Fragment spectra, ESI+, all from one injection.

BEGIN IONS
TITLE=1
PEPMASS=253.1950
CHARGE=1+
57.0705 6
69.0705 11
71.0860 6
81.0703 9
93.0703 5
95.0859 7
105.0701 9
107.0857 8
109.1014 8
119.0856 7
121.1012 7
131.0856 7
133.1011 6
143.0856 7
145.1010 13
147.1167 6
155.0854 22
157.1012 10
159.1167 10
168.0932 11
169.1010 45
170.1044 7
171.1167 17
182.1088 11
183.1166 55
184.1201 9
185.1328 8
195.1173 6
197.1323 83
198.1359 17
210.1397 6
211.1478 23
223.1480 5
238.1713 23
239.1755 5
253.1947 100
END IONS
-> Composition C19H25+; not identified further. Confidence 1.00. Eluted at 6.1 min.

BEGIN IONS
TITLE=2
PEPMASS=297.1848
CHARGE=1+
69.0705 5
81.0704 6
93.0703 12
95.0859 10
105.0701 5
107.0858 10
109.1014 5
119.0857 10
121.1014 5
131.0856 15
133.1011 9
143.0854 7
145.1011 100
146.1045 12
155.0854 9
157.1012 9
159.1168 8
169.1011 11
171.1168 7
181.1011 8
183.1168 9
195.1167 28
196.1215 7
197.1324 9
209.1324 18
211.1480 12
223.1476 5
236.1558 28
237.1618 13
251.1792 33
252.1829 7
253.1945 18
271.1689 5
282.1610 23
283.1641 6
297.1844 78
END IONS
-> Composition C20H25O2+; not identified further. Class: Prenol lipids. Confidence 1.00. Eluted at 7.2 min.

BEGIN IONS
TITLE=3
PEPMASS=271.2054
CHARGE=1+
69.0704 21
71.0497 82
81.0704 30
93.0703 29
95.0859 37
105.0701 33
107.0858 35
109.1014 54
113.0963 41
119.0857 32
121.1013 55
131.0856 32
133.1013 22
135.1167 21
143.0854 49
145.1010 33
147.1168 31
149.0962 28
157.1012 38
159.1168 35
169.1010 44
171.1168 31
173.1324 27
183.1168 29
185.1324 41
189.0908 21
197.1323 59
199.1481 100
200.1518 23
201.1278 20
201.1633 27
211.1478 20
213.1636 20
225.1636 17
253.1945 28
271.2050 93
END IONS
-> Composition C19H27O+; not identified further. Confidence 1.00. Eluted at 6.3 min.

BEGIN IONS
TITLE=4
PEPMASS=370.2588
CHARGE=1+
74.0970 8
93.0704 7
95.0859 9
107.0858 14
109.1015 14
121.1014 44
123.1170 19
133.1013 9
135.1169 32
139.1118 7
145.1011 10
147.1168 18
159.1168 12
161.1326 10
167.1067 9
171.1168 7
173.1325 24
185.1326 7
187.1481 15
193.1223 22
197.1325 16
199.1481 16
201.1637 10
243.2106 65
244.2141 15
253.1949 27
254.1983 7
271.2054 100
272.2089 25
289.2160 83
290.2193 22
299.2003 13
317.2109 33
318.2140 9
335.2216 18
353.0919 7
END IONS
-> Ion C20H36NO5+, likely [M+NH4]+ of C20H32O5; structure open. Confidence 0.99. Eluted at 7.8 min.

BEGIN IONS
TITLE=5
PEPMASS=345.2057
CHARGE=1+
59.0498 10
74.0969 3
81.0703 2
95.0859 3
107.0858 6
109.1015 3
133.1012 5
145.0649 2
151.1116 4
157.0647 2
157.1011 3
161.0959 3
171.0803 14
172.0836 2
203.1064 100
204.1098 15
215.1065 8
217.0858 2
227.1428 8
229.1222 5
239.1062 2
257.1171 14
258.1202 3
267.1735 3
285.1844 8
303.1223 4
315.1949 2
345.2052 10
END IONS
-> Ion C21H29O4+, likely [M+H]+ of C21H28O4; structure open. Class: Prenol lipids. Confidence 0.91. Eluted at 7.4 min.
Structure candidates for C21H28O4 [M+H]+, most likely first: Methyl 15-hydroxy-7-oxodehydroabietate, COC(=O)C1(C)CCCC2(C)c3ccc(C(C)(C)O)cc3C(=O)CC12 0.38; COC(=O)C1(C)CCCC2(C)c3cc(OC)c(C(C)=O)cc3CCC12 0.27; COC(=O)C1(C)CCCC2(C)c3cc(O)c(C(C)C)cc3C(=O)CC12 0.05; something else 0.30

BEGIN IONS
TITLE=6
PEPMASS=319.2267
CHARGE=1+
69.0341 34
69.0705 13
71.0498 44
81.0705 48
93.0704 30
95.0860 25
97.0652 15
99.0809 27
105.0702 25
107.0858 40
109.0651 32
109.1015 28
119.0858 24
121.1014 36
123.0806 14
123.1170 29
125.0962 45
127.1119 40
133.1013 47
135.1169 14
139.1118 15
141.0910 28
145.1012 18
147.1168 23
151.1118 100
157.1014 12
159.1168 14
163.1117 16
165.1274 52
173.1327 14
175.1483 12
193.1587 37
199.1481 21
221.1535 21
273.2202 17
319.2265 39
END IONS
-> Ion C20H31O3+, likely [M+H]+ of C20H30O3; structure open. Confidence 0.84. Eluted at 7.8 min.

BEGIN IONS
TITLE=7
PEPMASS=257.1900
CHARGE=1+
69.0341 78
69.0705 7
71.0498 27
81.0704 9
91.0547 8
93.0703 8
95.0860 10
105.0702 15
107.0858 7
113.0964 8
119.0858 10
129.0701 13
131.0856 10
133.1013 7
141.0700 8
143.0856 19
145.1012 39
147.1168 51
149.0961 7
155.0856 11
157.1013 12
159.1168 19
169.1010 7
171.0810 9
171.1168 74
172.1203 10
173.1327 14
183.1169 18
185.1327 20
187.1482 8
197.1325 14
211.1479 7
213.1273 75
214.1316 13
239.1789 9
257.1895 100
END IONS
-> Assigned ions: 213.1273 C15H17O+, 171.1168 C13H15+, 71.0498 C4H7O+, 69.0341 C4H5O+. Composition C18H25O+; not identified further. Confidence 0.97. Eluted at 6.7 min.

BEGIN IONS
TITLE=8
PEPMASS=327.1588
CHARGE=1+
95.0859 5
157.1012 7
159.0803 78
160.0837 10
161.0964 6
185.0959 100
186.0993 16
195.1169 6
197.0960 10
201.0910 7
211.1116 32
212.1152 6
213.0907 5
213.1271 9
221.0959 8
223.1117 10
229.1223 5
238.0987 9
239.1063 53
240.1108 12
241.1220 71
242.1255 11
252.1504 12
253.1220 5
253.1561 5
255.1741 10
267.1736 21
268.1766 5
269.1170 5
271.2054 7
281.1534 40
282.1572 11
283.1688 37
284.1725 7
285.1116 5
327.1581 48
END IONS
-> Assigned ions: 283.1688 C19H23O2+, 281.1534 C19H21O2+, 241.1220 C16H17O2+, 239.1063 C16H15O2+, 185.0959 C13H13O+, 159.0803 C11H11O+. Composition C20H23O4+; not identified further. Confidence 1.00. Eluted at 7.4 min.

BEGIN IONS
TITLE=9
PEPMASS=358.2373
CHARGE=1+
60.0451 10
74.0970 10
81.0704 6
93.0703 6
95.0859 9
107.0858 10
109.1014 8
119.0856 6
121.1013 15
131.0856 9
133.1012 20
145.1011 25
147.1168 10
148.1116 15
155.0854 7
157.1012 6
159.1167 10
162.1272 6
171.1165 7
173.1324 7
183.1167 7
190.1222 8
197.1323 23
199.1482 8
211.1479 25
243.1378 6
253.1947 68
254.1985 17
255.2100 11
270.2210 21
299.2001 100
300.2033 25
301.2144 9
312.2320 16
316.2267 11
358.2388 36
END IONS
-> Composition C22H32NO3+; not identified further. Class: Prenol lipids. Confidence 0.99. Eluted at 6.3 min.

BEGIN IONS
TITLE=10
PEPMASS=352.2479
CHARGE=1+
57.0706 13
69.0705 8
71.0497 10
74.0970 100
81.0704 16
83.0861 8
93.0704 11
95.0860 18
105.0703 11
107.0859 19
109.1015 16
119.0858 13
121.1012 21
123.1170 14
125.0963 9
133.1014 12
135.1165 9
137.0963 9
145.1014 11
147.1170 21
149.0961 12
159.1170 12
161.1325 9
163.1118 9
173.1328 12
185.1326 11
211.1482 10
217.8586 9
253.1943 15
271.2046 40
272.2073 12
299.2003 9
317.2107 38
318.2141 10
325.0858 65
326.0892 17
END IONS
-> Composition C20H34NO4+; not identified further. Confidence 0.99. Eluted at 6.4 min.

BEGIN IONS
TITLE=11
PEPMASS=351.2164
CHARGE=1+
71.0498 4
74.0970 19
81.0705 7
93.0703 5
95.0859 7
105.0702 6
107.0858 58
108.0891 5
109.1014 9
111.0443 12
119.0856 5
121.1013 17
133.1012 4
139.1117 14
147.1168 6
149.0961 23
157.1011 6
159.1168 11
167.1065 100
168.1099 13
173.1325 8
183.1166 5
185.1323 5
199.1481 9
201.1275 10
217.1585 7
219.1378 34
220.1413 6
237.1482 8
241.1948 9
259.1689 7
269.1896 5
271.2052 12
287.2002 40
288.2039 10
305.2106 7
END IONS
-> Ion C20H31O5+, likely [M+H]+ of C20H30O5; structure open. Confidence 0.94. Eluted at 7.1 min.

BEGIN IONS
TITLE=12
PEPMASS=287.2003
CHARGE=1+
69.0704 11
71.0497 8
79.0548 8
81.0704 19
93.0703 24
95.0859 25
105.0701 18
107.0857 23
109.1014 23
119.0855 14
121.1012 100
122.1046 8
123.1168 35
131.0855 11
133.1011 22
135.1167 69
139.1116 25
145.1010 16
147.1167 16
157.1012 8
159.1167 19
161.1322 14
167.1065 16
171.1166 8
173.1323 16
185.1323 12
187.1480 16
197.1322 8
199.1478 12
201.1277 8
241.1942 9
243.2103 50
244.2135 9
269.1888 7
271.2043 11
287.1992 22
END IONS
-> Main product ions: 243.2103 C18H27+, 95.0859 C7H11+. Composition C19H27O2+; not identified further. Confidence 1.00. Eluted at 6.3 min.

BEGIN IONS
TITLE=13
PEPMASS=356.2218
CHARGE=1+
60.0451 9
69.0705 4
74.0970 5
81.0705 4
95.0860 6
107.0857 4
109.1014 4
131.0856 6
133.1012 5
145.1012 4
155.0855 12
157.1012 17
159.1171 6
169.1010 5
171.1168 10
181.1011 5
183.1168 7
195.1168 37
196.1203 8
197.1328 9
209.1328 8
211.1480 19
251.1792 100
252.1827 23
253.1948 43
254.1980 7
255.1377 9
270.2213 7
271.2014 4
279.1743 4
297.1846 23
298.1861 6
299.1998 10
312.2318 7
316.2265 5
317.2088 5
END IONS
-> Composition C22H30NO3+; not identified further. Confidence 0.99. Eluted at 7.7 min.

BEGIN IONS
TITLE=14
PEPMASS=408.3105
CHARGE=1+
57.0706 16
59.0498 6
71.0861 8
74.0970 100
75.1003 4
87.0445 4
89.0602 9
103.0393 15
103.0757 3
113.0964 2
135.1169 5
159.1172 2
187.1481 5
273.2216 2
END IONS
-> Main product ions: 103.0393 C4H7O3+, 74.0970 C4H12N+, 57.0706 C4H9+. Composition C24H42NO4+; not identified further. Confidence 0.97. Eluted at 7.7 min.

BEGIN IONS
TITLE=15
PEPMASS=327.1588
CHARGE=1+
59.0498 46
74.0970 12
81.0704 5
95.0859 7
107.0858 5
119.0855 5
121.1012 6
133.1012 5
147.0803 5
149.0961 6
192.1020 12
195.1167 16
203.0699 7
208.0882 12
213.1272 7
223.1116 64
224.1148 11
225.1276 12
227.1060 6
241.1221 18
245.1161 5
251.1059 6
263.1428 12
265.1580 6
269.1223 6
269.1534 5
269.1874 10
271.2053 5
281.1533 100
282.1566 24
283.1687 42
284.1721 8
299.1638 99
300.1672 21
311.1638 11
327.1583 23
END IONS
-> Composition C20H23O4+; not identified further. Confidence 1.00. Eluted at 6.3 min.
Structure candidates, most likely first: CC12CCCC3(C)C1=C(OC2=O)C(=O)c1cc(C(C)(C)O)ccc13 as [M+H]+ 0.32; Cc1c2c3c(cc(=O)c1C)CCC14C(=O)OC(CC1C)C(C2)C34O as [M+H]+ 0.06; CC1(C(=O)O)CCCC2(C)C1=C(O)C(=O)c1cc(C(C)(C)O)ccc12 as [M+H-H2O]+ 0.05; Cc1cc(=O)c(C)c2c3c1CC1C4CC(C)C(CC2)(C(=O)O4)C31O as [M+H]+ 0.05; something else 0.52

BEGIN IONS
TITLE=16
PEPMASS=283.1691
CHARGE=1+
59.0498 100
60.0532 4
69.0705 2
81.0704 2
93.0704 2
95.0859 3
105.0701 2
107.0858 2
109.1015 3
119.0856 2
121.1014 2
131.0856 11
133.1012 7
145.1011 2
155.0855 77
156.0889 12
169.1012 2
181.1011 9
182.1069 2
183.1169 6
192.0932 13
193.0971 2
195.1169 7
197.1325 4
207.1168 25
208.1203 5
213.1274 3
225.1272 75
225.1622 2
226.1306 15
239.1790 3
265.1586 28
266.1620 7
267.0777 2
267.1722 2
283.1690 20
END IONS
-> Composition C19H23O2+; not identified further. Confidence 1.00. Eluted at 6.4 min.

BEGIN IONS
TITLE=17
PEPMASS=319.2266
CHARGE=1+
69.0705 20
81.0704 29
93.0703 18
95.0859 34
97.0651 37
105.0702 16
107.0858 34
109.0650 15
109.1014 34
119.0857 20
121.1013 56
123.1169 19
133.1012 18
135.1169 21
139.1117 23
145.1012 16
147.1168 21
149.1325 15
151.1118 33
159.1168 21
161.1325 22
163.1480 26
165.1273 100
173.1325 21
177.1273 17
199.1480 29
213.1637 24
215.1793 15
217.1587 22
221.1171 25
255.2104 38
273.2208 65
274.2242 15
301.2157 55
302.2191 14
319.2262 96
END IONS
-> Ion C20H31O3+, likely [M+H]+ of C20H30O3; structure open. Class: Prenol lipids. Confidence 0.91. Eluted at 7.3 min.
Structure candidates, most likely first: Isosteviol, CC12CCC3C(CCC4C(C)(C(=O)O)CCCC34C)(CC1=O)C2 as [M+H]+ 0.23; Steviol, C=C1CC23CCC4C(C)(C(=O)O)CCCC4(C)C2CCC1(O)C3 as [M+H]+ 0.12; C=C1CCC2C(C)(C(=O)O)CCCC2(C)C1CCC(=CCO)CO as [M+H-H2O]+ 0.08; something else 0.57

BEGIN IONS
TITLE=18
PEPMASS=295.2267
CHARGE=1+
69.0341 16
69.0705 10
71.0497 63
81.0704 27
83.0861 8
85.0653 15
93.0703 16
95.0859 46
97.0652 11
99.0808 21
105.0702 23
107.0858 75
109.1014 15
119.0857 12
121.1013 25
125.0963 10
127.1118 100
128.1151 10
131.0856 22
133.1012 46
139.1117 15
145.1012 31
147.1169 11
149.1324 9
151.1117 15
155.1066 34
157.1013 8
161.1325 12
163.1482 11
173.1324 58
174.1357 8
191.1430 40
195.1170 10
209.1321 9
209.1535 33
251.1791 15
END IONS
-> Main product ions: 127.1118 C8H15O+, 107.0858 C8H11+. Composition C18H31O3+; not identified further. Confidence 1.00. Eluted at 7.3 min.

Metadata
Source given for the study: environmental samples
MS platform: Q Exactive HF
Study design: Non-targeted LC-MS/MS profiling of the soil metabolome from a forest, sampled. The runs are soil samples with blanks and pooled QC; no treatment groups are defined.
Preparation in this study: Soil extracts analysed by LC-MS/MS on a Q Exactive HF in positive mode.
Method: positive mode LC-MS/MS, Q Exactive HF
Material: forest soil
Setting: forest
Title: Tuebingen Forest Soil Meta-Metabolome
Repository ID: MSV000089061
